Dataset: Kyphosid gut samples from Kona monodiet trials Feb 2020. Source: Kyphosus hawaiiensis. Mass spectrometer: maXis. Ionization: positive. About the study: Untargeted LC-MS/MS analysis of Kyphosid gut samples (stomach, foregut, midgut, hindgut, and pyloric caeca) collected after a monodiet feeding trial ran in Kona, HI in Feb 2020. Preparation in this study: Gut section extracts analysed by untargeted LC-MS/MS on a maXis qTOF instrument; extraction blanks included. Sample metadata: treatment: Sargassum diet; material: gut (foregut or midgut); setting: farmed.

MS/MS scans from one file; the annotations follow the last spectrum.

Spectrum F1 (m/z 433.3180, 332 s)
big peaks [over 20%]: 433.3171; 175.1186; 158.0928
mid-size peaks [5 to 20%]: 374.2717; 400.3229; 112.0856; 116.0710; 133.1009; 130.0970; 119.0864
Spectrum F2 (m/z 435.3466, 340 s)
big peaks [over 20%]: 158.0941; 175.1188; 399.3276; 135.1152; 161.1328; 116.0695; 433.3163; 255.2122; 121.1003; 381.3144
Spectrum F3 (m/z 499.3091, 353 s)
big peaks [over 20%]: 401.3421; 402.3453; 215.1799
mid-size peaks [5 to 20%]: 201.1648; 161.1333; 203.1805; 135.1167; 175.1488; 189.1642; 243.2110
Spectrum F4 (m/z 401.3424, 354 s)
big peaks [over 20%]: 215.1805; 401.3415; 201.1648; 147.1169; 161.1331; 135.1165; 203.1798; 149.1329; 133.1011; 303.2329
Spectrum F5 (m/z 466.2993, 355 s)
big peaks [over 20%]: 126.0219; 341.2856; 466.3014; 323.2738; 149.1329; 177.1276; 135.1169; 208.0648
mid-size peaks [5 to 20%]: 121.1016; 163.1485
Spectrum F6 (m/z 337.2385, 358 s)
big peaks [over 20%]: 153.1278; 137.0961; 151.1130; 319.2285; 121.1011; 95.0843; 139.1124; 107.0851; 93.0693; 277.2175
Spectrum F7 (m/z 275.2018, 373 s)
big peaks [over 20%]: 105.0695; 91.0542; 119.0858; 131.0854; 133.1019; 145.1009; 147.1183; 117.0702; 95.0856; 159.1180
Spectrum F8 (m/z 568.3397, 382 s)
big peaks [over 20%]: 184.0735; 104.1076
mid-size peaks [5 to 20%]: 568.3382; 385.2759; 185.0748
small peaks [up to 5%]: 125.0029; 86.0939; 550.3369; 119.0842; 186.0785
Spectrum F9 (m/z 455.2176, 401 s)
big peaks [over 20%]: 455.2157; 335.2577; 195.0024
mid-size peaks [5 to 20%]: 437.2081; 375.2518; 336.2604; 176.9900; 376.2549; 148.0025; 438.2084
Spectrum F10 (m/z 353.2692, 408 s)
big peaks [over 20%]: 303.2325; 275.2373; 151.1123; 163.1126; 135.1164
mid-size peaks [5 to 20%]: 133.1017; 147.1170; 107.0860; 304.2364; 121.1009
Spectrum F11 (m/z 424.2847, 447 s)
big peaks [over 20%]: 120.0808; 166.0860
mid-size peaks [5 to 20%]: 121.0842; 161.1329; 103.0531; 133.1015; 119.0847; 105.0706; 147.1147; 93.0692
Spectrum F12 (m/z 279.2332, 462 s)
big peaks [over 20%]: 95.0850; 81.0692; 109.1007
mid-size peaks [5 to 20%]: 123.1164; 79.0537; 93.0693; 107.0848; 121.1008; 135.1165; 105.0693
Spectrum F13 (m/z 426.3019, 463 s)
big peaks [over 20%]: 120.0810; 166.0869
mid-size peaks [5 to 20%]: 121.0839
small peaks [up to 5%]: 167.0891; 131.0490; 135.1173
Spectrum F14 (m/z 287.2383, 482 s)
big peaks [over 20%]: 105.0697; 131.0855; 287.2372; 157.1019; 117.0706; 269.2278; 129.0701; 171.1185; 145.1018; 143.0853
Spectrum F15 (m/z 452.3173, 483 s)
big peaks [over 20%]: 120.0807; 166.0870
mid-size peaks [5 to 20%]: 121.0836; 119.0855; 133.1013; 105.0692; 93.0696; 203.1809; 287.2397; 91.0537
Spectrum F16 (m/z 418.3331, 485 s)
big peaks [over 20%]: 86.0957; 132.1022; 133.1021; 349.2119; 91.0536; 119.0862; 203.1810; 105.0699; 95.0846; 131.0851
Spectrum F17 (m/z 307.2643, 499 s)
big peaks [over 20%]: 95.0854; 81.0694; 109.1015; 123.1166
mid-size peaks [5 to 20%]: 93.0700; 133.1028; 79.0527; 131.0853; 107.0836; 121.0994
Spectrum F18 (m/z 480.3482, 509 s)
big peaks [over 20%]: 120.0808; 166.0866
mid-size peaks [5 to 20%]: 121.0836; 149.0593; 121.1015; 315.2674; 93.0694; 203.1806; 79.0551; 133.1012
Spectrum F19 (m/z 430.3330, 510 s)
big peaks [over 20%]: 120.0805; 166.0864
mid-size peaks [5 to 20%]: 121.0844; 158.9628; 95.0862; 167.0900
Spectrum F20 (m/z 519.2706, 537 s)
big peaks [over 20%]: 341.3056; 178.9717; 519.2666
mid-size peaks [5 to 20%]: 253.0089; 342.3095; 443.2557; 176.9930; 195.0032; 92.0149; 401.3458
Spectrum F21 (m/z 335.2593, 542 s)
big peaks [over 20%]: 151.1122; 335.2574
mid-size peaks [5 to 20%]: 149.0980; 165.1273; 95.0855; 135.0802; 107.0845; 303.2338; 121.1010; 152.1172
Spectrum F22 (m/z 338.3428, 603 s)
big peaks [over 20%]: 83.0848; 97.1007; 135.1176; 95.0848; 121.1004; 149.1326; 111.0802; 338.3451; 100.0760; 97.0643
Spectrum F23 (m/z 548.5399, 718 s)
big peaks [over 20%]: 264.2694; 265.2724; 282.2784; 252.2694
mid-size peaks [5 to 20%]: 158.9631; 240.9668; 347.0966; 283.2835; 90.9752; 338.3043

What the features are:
F1 (433.3180): Likely formula C24H40N4O3 ([M+H]+, ion C24H41N4O3+). Class: Carboxylic acids and derivatives.
Peaks:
  116.0710 C5H10NO2+
  119.0864 C9H11+
  130.0970 C5H12N3O+
  133.1009 C10H13+
  158.0928 C6H12N3O2+
  175.1186 C6H15N4O2+
  433.3171 C24H41N4O3+ (precursor)
F2 (435.3466): Ion formula C27H47O4+; adduct and structure open. (p = 0.95).
Peaks:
  121.1003 C9H13+
  161.1328 C12H17+
  381.3144 C27H41O+ (3 H2O lost)
  399.3276 C27H43O2+ (2 H2O lost)
F3 (499.3091): Ion formula C27H47O6S+; adduct and structure open. Class: Steroids and steroid derivatives.
Peaks:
  135.1167 C10H15+
  161.1333 C12H17+
  175.1488 C13H19+
  189.1642 C14H21+
  201.1648 C15H21+
  203.1805 C15H23+
  215.1799 C16H23+
  243.2110 C18H27+
  401.3421 C27H45O2+ (H2O4S lost)
F4 (401.3424): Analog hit: 26-Hydroxycholesterol | CC(CO)CCCC(C)C1CCC2C3CC=C4CC(O)CCC4(C)C3CCC12C | [M+H-H2O]+ | delta +15.9949 | +O. That gives C27H45O2+. Most simply an extra oxygen (hydroxylated or oxidized form), position undetermined. The formula is firmer than the structure. May be an in-source fragment of F3.
Peaks:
  133.1011 C10H13+
  135.1165 C10H15+
  147.1169 C11H15+
  149.1329 C11H17+
  161.1331 C12H17+
  201.1648 C15H21+
  203.1798 C15H23+ (C12H22O2 lost)
  215.1805 C16H23+ (C11H22O2 lost)
  401.3415 C27H45O2+ (precursor)
F5 (466.2993): Ion formula C26H44NO4S+; adduct and structure open. Class: Steroids and steroid derivatives.
Peaks:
  121.1016 C9H13+
  126.0219 C2H8NO3S+
  135.1169 C10H15+
  149.1329 C11H17+
  163.1485 C12H19+
  177.1276 C12H17O+
  208.0648 C7H14NO4S+
  323.2738 C24H35+ (C2H9NO4S lost)
  466.3014 C26H44NO4S+ (precursor)
F6 (337.2385): Ion formula C20H33O4+; adduct and structure open. (p = 1.00).
Peaks:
  93.0693 C7H9+
  107.0851 C8H11+
  121.1011 C9H13+
  137.0961 C9H13O+
  139.1124 C9H15O+ (C11H18O3 lost)
  153.1278 C10H17O+ (C10H16O3 lost)
  277.2175 C18H29O2+ (C2H4O2 lost)
  319.2285 C20H31O3+ (H2O lost)
F7 (275.2018): Ion formula C18H27O2+; adduct and structure open. Class: Fatty Acyls. (p = 1.00).
Peaks:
  91.0542 C7H7+ (C11H20O2 lost)
  95.0856 C7H11+ (C11H16O2 lost)
  105.0695 C8H9+ (C10H18O2 lost)
  117.0702 C9H9+ (C9H18O2 lost)
  119.0858 C9H11+ (C9H16O2 lost)
  131.0854 C10H11+ (C8H16O2 lost)
  133.1019 C10H13+ (C8H14O2 lost)
  145.1009 C11H13+ (C7H14O2 lost)
F8 (568.3397): [M+H]+ of LPC 22:6, C30H50NO7P; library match, given at the level the spectrum supports.
Peaks:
  104.1076 C5H14NO+
  184.0735 C5H15NO4P+
  568.3382 C30H51NO7P+ (precursor)
F9 (455.2176): Likely formula C21H37O7P ([M+Na]+, ion C21H37NaO7P+).
Peaks:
  195.0024 C3H9NaO6P+
  335.2577 C19H36NaO3+ (C2HO4P lost)
  375.2518 C21H36NaO4+ (HPO3 lost)
  437.2081 C21H35NaO6P+ (H2O lost)
  455.2157 C21H37NaO7P+ (precursor)
F10 (353.2692): Likely formula C21H36O4 ([M+H]+, ion C21H37O4+). (p = 0.95).
Peaks:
  107.0860 C8H11+
  121.1009 C9H13+
  133.1017 C10H13+
  135.1164 C10H15+
  147.1170 C11H15+
  151.1123 C10H15O+
  163.1126 C11H15O+ (C10H22O3 lost)
  275.2373 C19H31O+ (C2H6O3 lost)
  303.2325 C20H31O2+ (CH6O2 lost)
F11 (424.2847): Likely formula C27H37NO3 ([M+H]+, ion C27H38NO3+). Class: Carboxylic acids and derivatives.
Peaks:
  93.0692 C7H9+
  105.0706 C8H9+
  119.0847 C9H11+
  120.0808 C8H10N+
  133.1015 C10H13+
  161.1329 C12H17+
  166.0860 C9H12NO2+
F12 (279.2332): Lipid FA 18:3 (C18H30O2, [M+H]+), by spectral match. The chain is known only by its carbons and double bonds.
Peaks:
  79.0537 C6H7+
  81.0692 C6H9+ (C12H22O2 lost)
  93.0693 C7H9+ (C11H22O2 lost)
  95.0850 C7H11+ (C11H20O2 lost)
  105.0693 C8H9+ (C10H22O2 lost)
  107.0848 C8H11+ (C10H20O2 lost)
  109.1007 C8H13+ (C10H18O2 lost)
  121.1008 C9H13+ (C9H18O2 lost)
  123.1164 C9H15+ (C9H16O2 lost)
  135.1165 C10H15+ (C8H16O2 lost)
F13 (426.3019): Likely formula C27H39NO3 ([M+H]+, ion C27H40NO3+). Class: Carboxylic acids and derivatives.
Peaks:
  120.0810 C8H10N+
  166.0869 C9H12NO2+
F14 (287.2383): Ion formula C20H31O+; adduct and structure open.
Peaks:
  105.0697 C8H9+ (C12H22O lost)
  117.0706 C9H9+ (C11H22O lost)
  129.0701 C10H9+ (C10H22O lost)
  131.0855 C10H11+ (C10H20O lost)
  143.0853 C11H11+ (C9H20O lost)
  145.1018 C11H13+ (C9H18O lost)
  157.1019 C12H13+ (C8H18O lost)
  269.2278 C20H29+ (H2O lost)
  287.2372 C20H31O+ (precursor)
F15 (452.3173): Lipid FA 20:4 amide of phenylalanine (C29H41NO3, [M+H]+), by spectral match.
Peaks:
  91.0537 C7H7+
  93.0696 C7H9+
  105.0692 C8H9+
  119.0855 C9H11+
  120.0807 C8H10N+
  133.1013 C10H13+
  166.0870 C9H12NO2+
F16 (418.3331): Likely formula C26H43NO3 ([M+H]+, ion C26H44NO3+).
Peaks:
  86.0957 C5H12N+
  91.0536 C7H7+
  95.0846 C7H11+
  105.0699 C8H9+
  119.0862 C9H11+
  131.0851 C10H11+
  132.1022 C6H14NO2+
  133.1021 C10H13+
F17 (307.2643): Ion formula C20H35O2+; adduct and structure open. (p = 1.00).
Peaks:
  81.0694 C6H9+
  93.0700 C7H9+
  95.0854 C7H11+
  109.1015 C8H13+ (C12H22O2 lost)
  123.1166 C9H15+ (C11H20O2 lost)
  131.0853 C10H11+ (C10H24O2 lost)
F18 (480.3482): Likely formula C31H45NO3 ([M+H]+, ion C31H46NO3+). (p = 0.98).
Peaks:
  79.0551 C6H7+
  93.0694 C7H9+
  120.0808 C8H10N+
  121.1015 C9H13+
  133.1012 C10H13+
  149.0593 C9H9O2+
  166.0866 C9H12NO2+
  203.1806 C15H23+
  315.2674 C22H35O+ (C9H11NO2 lost)
F19 (430.3330): Likely formula C27H43NO3 ([M+H]+, ion C27H44NO3+). Class: Carboxylic acids and derivatives. (p = 0.99).
Peaks:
  95.0862 C7H11+
  120.0805 C8H10N+
  166.0864 C9H12NO2+
F20 (519.2706): Likely formula C23H45O9P ([M+Na]+, ion C23H45NaO9P+). Class: Glycerophospholipids.
Possible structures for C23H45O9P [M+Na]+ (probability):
  CCCCCCCCCCCCCCCCCC(=O)OCC(O)COP(=O)(O)OCC(=O)O (in silico): 19%
  something else: 81%
Peaks:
  176.9930 C3H7NaO5P+
  178.9717 C2H5NaO6P+
  195.0032 C3H9NaO6P+
  253.0089 C5H11NaO8P+
  341.3056 C21H41O3+ (C2H4NaO6P lost)
  519.2666 C23H45NaO9P+ (precursor)
F21 (335.2593): Likely formula C21H34O3 ([M+H]+, ion C21H35O3+).
Possible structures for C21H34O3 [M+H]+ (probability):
  CCCc1oc(C=CCCCCCCCCC(=O)OC)c(C)c1C (in silico): 16%
  COC(=O)CC(C)CCC1(C)C2=C(CCC1C)C(C)(C)C(=O)CC2: 3%
  something else: 81%
Peaks:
  95.0855 C7H11+
  121.1010 C9H13+
  135.0802 C9H11O+
  151.1122 C10H15O+ (C11H20O2 lost)
  165.1273 C11H17O+ (C10H18O2 lost)
  335.2574 C21H35O3+ (precursor)
F22 (338.3428): [M+H]+ of C22H43NO. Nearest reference: FA 22:1 amide; the fit is partial. The chain is known only by its carbons and double bonds. Class: fatty acid amide.
Peaks:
  83.0848 C6H11+
  95.0848 C7H11+
  97.0643 C6H9O+
  97.1007 C7H13+
  100.0760 C5H10NO+
  111.0802 C7H11O+
  121.1004 C9H13+
  135.1176 C10H15+
  149.1326 C11H17+ (C11H27NO lost)
  338.3451 C22H44NO+ (precursor)
F23 (548.5399): Cer 18:1;O2/18:0, C36H71NO3, [M+H-H2O]+; ceramide by its class-specific fragments.
Peaks:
  252.2694 C17H34N+
  264.2694 C18H34N+
  282.2784 C18H36NO+
  338.3043 C21H40NO2+
